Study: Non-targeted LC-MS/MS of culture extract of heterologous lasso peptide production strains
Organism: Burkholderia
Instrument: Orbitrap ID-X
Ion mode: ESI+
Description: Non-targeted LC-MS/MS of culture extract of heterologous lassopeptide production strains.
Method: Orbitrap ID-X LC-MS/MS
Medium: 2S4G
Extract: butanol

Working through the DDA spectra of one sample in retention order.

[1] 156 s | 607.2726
476.2134 (22) (C22H30N5O7+ (loss of C5H9NO3)), 448.2191 (16), 403.1827 (61) (C16H27N4O8+),
385.1721 (49) (C16H25N4O7+), 272.1243 (100) (C11H18N3O5+), 254.1136 (14) (C11H16N3O4+),
244.1292 (9) (C10H18N3O4+), 233.1134 (17) (C9H17N2O5+), 228.0980 (9) (C9H14N3O4+),
226.1189 (10) (C10H16N3O3+), 215.1028 (48) (C9H15N2O4+), 188.1035 (9) (C7H14N3O3+),
177.1023 (16) (C10H13N2O+), 171.0765 (52) (C7H11N2O3+), 143.0815 (12) (C6H11N2O2+),
132.0655 (27) (C5H10NO3+), 120.0807 (12) (C8H10N+), 86.0600 (27) (C4H8NO+)
ID: Likely formula C27H38N6O10 ([M+H]+, ion C27H39N6O10+). Likely class: Carboxylic acids and derivatives.
Chance of each structure for C27H38N6O10 [M+H]+: CC(O)C(NC(=O)CNC(=O)C1CC(O)CN1C(=O)C(Cc1ccccc1)NC(=O)CN)C(=O)N1CC(O)CC1C(=O)O (in silico): 0.18 | other: 0.82

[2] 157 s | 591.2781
591.2764 (19) (C27H39N6O9+ (precursor)), 419.1915 (5) (C20H27N4O6+ (loss of C7H12N2O3)), 388.1828 (5) (C15H26N5O7+),
336.1552 (32) (C16H22N3O5+), 313.1506 (12), 295.1403 (10) (C13H19N4O4+),
279.1341 (100) (C14H19N2O4+), 269.1251 (6) (C11H17N4O4+), 256.1291 (9) (C11H18N3O4+),
242.1137 (5) (C10H16N3O4+), 238.1187 (11) (C11H16N3O3+), 220.1082 (7) (C11H14N3O2+),
194.0925 (6) (C9H12N3O2+), 171.0766 (5) (C7H11N2O3+), 155.0814 (30) (C7H11N2O2+),
127.0865 (67) (C6H11N2O+)
ID: Likely formula C27H38N6O9 ([M+H]+, ion C27H39N6O9+). Likely class: Polypeptides.

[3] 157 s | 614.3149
511.2263 (6), 458.2241 (30) (C19H32N5O8+ (loss of C7H12N2O2)), 440.1944 (6),
383.1927 (7), 359.1558 (65) (C14H23N4O7+), 357.1766 (10),
302.1349 (100), 284.1244 (33), 270.1451 (8) (C12H20N3O4+),
256.1292 (6) (C11H18N3O4+), 227.1027 (23) (C10H15N2O4+), 199.1077 (14) (C9H15N2O3+),
187.1078 (8) (C8H15N2O3+), 187.0713 (20) (C7H11N2O4+), 157.0970 (8) (C7H13N2O2+),
155.0814 (30) (C7H11N2O2+), 129.1022 (23) (C6H13N2O+), 127.0865 (46) (C6H11N2O+)
ID: Likely formula C26H43N7O10 ([M+H]+, ion C26H44N7O10+). Likely class: Polypeptides.

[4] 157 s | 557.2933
401.2032 (15) (C17H29N4O7+ (loss of C7H12N2O2)), 302.1349 (50) (C12H20N3O6+), 245.1133 (100) (C10H17N2O5+),
157.0971 (6) (C7H13N2O2+), 155.0814 (16) (C7H11N2O2+), 129.1022 (16) (C6H13N2O+),
127.0865 (29) (C6H11N2O+), 72.0807 (27) (C4H10N+)
ID: Likely formula C24H40N6O9 ([M+H]+, ion C24H41N6O9+). Likely class: Polypeptides.
Chance of each structure for C24H40N6O9 [M+H]+: CC(C)C(NC(=O)CN)C(=O)NC(C(=O)NCC(=O)N1CCCC1C(=O)NC(CCC(=O)O)C(=O)O)C(C)C (in silico): 0.13 | CC(C)C(N)C(=O)NCC(=O)NC(C(=O)NCC(=O)N1CCCC1C(=O)NC(CCC(=O)O)C(=O)O)C(C)C (in silico): 0.04 | other: 0.83

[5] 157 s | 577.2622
446.2034 (18) (C21H28N5O6+ (loss of C5H9NO3)), 418.2090 (17), 373.1722 (61) (C15H25N4O7+),
299.1355 (8) (C12H19N4O5+), 242.1137 (100) (C10H16N3O4+), 214.1188 (8) (C9H16N3O3+),
203.1027 (15) (C8H15N2O4+), 188.1033 (13) (C7H14N3O3+), 177.1023 (12) (C10H13N2O+),
171.0765 (69) (C7H11N2O3+), 143.0815 (13) (C6H11N2O2+), 132.0655 (23) (C5H10NO3+),
120.0807 (11) (C8H10N+), 86.0600 (19) (C4H8NO+)
ID: Likely formula C26H36N6O9 ([M+H]+, ion C26H37N6O9+).

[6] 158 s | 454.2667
454.2650 (9) (C21H36N5O6+ (precursor)), 367.1974 (7) (C17H27N4O5+ (loss of C4H9NO)), 268.1658 (13) (C13H22N3O3+ (loss of C8H14N2O3)),
244.1292 (63) (C10H18N3O4+), 211.1442 (16) (C11H19N2O2+), 187.1078 (54) (C8H15N2O3+),
183.1492 (80) (C10H19N2O+), 155.0814 (28) (C7H11N2O2+), 127.0866 (45) (C6H11N2O+),
86.0964 (7) (C5H12N+), 70.0651 (100) (C4H8N+)
ID: Likely formula C21H35N5O6 ([M+H]+, ion C21H36N5O6+). Likely class: Polypeptides.

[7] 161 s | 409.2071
409.2061 (51) (C17H30N4NaO6+ (precursor)), 365.1796 (11) (C15H26N4NaO5+ (loss of C2H4O)), 308.1586 (4) (C13H23N3NaO4+ (loss of C4H7NO2)),
296.1220 (100) (C11H19N3NaO5+ (loss of C6H11NO)), 252.0958 (76) (C9H15N3NaO4+ (loss of C8H15NO2)), 199.0691 (19) (C6H12N2NaO4+),
195.0742 (9) (C7H12N2NaO3+), 155.0428 (18) (C4H8N2NaO3+), 136.0757 (11) (C8H10NO+),
86.0964 (12) (C5H12N+)
ID: Likely formula C17H30N4O6 ([M+Na]+, ion C17H30N4NaO6+). Likely class: Polypeptides. Another ion of the same compound would help confirm this.

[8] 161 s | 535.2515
331.1613 (100) (C13H23N4O6+), 242.1138 (39) (C10H16N3O4+), 218.1138 (4) (C8H16N3O4+),
177.1024 (9) (C10H13N2O+), 171.0766 (50) (C7H11N2O3+), 161.0922 (9) (C6H13N2O3+),
143.0816 (17) (C6H11N2O2+), 129.0659 (5) (C5H9N2O2+), 120.0808 (7) (C8H10N+),
101.0709 (4) (C4H9N2O+), 86.0600 (26) (C4H8NO+)
ID: Likely formula C24H34N6O8 ([M+H]+, ion C24H35N6O8+). Likely class: Carboxylic acids and derivatives.
Chance of each structure for C24H34N6O8 [M+H]+: CC(NC(=O)C(C)NC(=O)CNC(=O)C1CC(O)CN1C(=O)C(Cc1ccccc1)NC(=O)CN)C(=O)O (in silico): 0.19 | other: 0.81

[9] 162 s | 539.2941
539.2926 (100) (C23H39N8O7+ (precursor)), 442.2409 (25) (C18H32N7O6+ (loss of C5H7NO)), 424.2305 (22) (C18H30N7O5+ (loss of C5H9NO2)),
407.2037 (15) (C18H27N6O5+ (loss of C5H12N2O2)), 396.2357 (10) (C17H30N7O4+ (loss of C6H9NO3)), 311.1392 (6),
285.1562 (6), 268.1295 (29), 255.1453 (17) (C11H19N4O3+),
211.1078 (90) (C10H15N2O3+), 207.0766 (7) (C10H11N2O3+), 197.1034 (28) (C8H13N4O2+),
172.1081 (11) (C7H14N3O2+), 158.0925 (7) (C6H12N3O2+), 141.1022 (7) (C7H13N2O+),
116.0705 (52) (C5H10NO2+), 115.0865 (35) (C5H11N2O+), 112.0869 (22) (C5H10N3+)
ID: Likely formula C23H38N8O7 ([M+H]+, ion C23H39N8O7+). Likely class: Polypeptides.

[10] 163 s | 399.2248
399.2238 (6) (C18H31N4O6+ (precursor)), 286.1763 (11) (C13H24N3O4+ (loss of C5H7NO2)), 229.1547 (100) (C11H21N2O3+ (loss of C7H10N2O3)),
199.1441 (6) (C10H19N2O2+), 183.1492 (9) (C10H19N2O+), 173.0921 (6) (C7H13N2O3+),
171.0764 (25) (C7H11N2O3+), 155.0814 (15) (C7H11N2O2+), 143.0814 (21) (C6H11N2O2+),
127.0865 (27) (C6H11N2O+), 116.0705 (4) (C5H10NO2+), 86.0964 (6) (C5H12N+),
86.0600 (30) (C4H8NO+), 70.0651 (99) (C4H8N+)
ID: Likely formula C18H30N4O6 ([M+H]+, ion C18H31N4O6+).

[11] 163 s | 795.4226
410.2091 (98), 409.2060 (100), 366.1819 (4),
365.1791 (5), 297.1249 (9), 296.1219 (18),
252.0955 (5) (C9H15N3NaO4+)
ID: Likely formula C17H30N4O6 ([2M+Na]+, ion C34H60N8NaO12+). Likely class: Polypeptides. Another ion of the same compound would help confirm this.

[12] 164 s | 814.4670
428.2506 (79), 410.2404 (4), 387.2244 (12),
313.1874 (46), 285.1926 (15) (C13H25N4O3+), 272.1609 (69),
256.1658 (26) (C12H22N3O3+), 229.1550 (29) (C11H21N2O3+), 227.1393 (5) (C11H19N2O3+),
214.1190 (7) (C9H16N3O3+), 211.1444 (13) (C11H19N2O2+), 189.0871 (5) (C7H13N2O4+),
183.1494 (6) (C10H19N2O+), 173.0923 (100) (C7H13N2O3+), 157.0973 (14) (C7H13N2O2+),
129.1023 (26) (C6H13N2O+), 116.0706 (52) (C5H10NO2+)
ID: Likely formula C18H30N4O6 ([2M+NH4]+, ion C36H64N9O12+). Another ion of the same compound would help confirm this.

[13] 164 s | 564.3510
564.3508 (20) (C27H46N7O6+ (precursor)), 449.2876 (24) (C22H37N6O4+ (loss of C5H9NO2)), 421.2932 (15) (C21H37N6O3+ (loss of C6H9NO3)),
364.1984 (5) (C17H26N5O4+), 352.1985 (5) (C16H26N5O4+), 305.1978 (5) (C16H25N4O2+),
277.2030 (5) (C15H25N4O+), 253.1299 (28) (C11H17N4O3+), 237.1351 (20) (C11H17N4O2+),
235.1194 (33) (C11H15N4O2+), 220.1084 (5) (C11H14N3O2+), 213.1602 (18) (C11H21N2O2+),
209.1400 (13) (C10H17N4O+), 185.1651 (20) (C10H21N2O+), 178.1342 (9) (C10H16N3+),
156.0769 (9) (C6H10N3O2+), 110.0712 (100) (C5H8N3+), 86.0964 (8) (C5H12N+)
ID: Likely formula C27H45N7O6 ([M+H]+, ion C27H46N7O6+). Likely class: Polypeptides.

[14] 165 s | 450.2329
450.2322 (100) (C19H33N5NaO6+ (precursor)), 353.1794 (60) (C14H26N4NaO5+ (loss of C5H7NO)), 335.1688 (3) (C14H24N4NaO4+ (loss of C5H9NO2)),
307.1742 (7) (C13H24N4NaO3+ (loss of C6H9NO3)), 296.1582 (5) (C12H23N3NaO4+ (loss of C7H10N2O2)), 294.1429 (5) (C12H21N3NaO4+ (loss of C7H12N2O2)),
278.1479 (4) (C12H21N3NaO3+ (loss of C7H12N2O3)), 250.1527 (20) (C11H21N3NaO2+), 197.0896 (4) (C7H14N2NaO3+),
195.0741 (6) (C7H12N2NaO3+), 132.0655 (3) (C5H10NO3+), 111.0746 (3),
110.0711 (13) (C5H8N3+), 70.0650 (4) (C4H8N+)
ID: Likely formula C19H33N5O6 ([M+Na]+, ion C19H33N5NaO6+). Likely class: Polypeptides.

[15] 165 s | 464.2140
260.1245 (100) (C10H18N3O5+), 177.1026 (11) (C10H13N2O+), 171.0767 (25) (C7H11N2O3+),
143.0817 (14) (C6H11N2O2+), 120.0809 (10) (C8H10N+), 86.0601 (57) (C4H8NO+)
ID: Likely formula C21H29N5O7 ([M+H]+, ion C21H30N5O7+). Likely class: Carboxylic acids and derivatives.
Chance of each structure for C21H29N5O7 [M+H]+: CC(NC(=O)CNC(=O)C1CC(O)CN1C(=O)C(Cc1ccccc1)NC(=O)CN)C(=O)O (in silico): 0.22 | other: 0.78

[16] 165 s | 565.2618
434.2036 (61) (C20H28N5O6+ (loss of C5H9NO3)), 416.1932 (56), 406.2088 (55),
388.1984 (49) (C19H26N5O4+ (loss of C6H11NO5)), 332.1605 (28) (C17H22N3O4+), 279.1344 (32),
269.1248 (57) (C11H17N4O4+), 231.1132 (31) (C13H15N2O2+), 230.1138 (21) (C9H16N3O4+),
212.1032 (24) (C9H14N3O3+), 203.1180 (41) (C12H15N2O+), 177.1023 (26) (C10H13N2O+),
176.1031 (22) (C6H14N3O3+), 159.0764 (20) (C6H11N2O3+), 132.0655 (93) (C5H10NO3+),
120.0807 (100) (C8H10N+), 110.0712 (38) (C5H8N3+), 74.0600 (22) (C3H8NO+)
ID: Likely formula C25H36N6O9 ([M+H]+, ion C25H37N6O9+).

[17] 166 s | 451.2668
451.2641 (5) (C21H35N6O5+ (precursor)), 336.2045 (33), 318.1940 (7),
253.1306 (20), 237.1356 (5) (C11H17N4O2+), 235.1198 (35) (C11H15N4O2+),
171.1496 (7) (C9H19N2O+), 156.0770 (9) (C6H10N3O2+), 116.0706 (5) (C5H10NO2+),
110.0713 (100) (C5H8N3+), 72.0807 (12) (C4H10N+)
ID: Likely formula C21H34N6O5 ([M+H]+, ion C21H35N6O5+). Likely class: Polypeptides.
Chance of each structure for C21H34N6O5 [M+H]+: CC(C)C(N)C(=O)NC(C(=O)NC(Cc1cnc[nH]1)C(=O)N1CCCC1C(=O)O)C(C)C (in silico): 0.20 | other: 0.80

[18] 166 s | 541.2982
541.2984 (21) (C24H41N6O8+ (precursor)), 325.1877 (17) (C15H25N4O4+), 297.1932 (7),
286.1769 (5) (C13H24N3O4+), 274.1404 (43) (C11H20N3O5+), 268.1661 (12) (C13H22N3O3+),
256.1296 (42) (C11H18N3O4+), 250.1554 (16) (C13H20N3O2+), 240.1712 (7) (C12H22N3O2+),
217.1188 (76), 212.1037 (6) (C9H14N3O3+), 199.1079 (7) (C9H15N2O3+),
187.0715 (4) (C7H11N2O4+), 183.1495 (17) (C10H19N2O+), 155.0816 (58) (C7H11N2O2+),
127.0866 (100) (C6H11N2O+), 86.0964 (21) (C5H12N+)
ID: Likely formula C24H40N6O8 ([M+H]+, ion C24H41N6O8+). Likely class: Polypeptides.

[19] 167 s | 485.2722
449.2387 (13), 350.1707 (44) (C17H24N3O5+ (loss of C4H13N3O2)), 271.1292 (31) (C12H19N2O5+),
254.1500 (22) (C12H20N3O3+), 253.1183 (18) (C12H17N2O4+), 243.1343 (16) (C11H19N2O4+),
235.1078 (73) (C12H15N2O3+), 226.1553 (13) (C11H20N3O2+), 215.1391 (96) (C10H19N2O3+),
207.1129 (64) (C11H15N2O2+), 205.0972 (32) (C11H13N2O2+), 186.1125 (28) (C9H16NO3+),
169.1336 (20) (C9H17N2O+), 155.0814 (68) (C7H11N2O2+), 150.0914 (17) (C9H12NO+),
127.0865 (100) (C6H11N2O+), 72.0808 (43) (C4H10N+), 70.0651 (98) (C4H8N+)
ID: Composition C21H37N6O7+; not identified further. Another ion of the same compound would help confirm this.

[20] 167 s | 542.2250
283.1082 (22) (C16H15N2O3+), 274.1400 (5) (C11H20N3O5+), 260.1244 (100) (C10H18N3O5+),
256.1297 (6) (C11H18N3O4+), 255.1131 (91) (C15H15N2O2+), 235.1079 (7) (C12H15N2O3+),
218.1216 (7), 217.1187 (12) (C9H17N2O4+), 207.1131 (13) (C11H15N2O2+),
171.0766 (21) (C7H11N2O3+), 155.0815 (12) (C7H11N2O2+), 143.0816 (9) (C6H11N2O2+),
128.0899 (5), 127.0865 (19) (C6H11N2O+), 108.0444 (5) (C6H6NO+),
86.0963 (5) (C5H12N+), 86.0600 (32) (C4H8NO+), 85.0396 (14) (C3H5N2O+)
ID: Composition C26H32N5O8+; not identified further. Likely class: Carboxylic acids and derivatives.
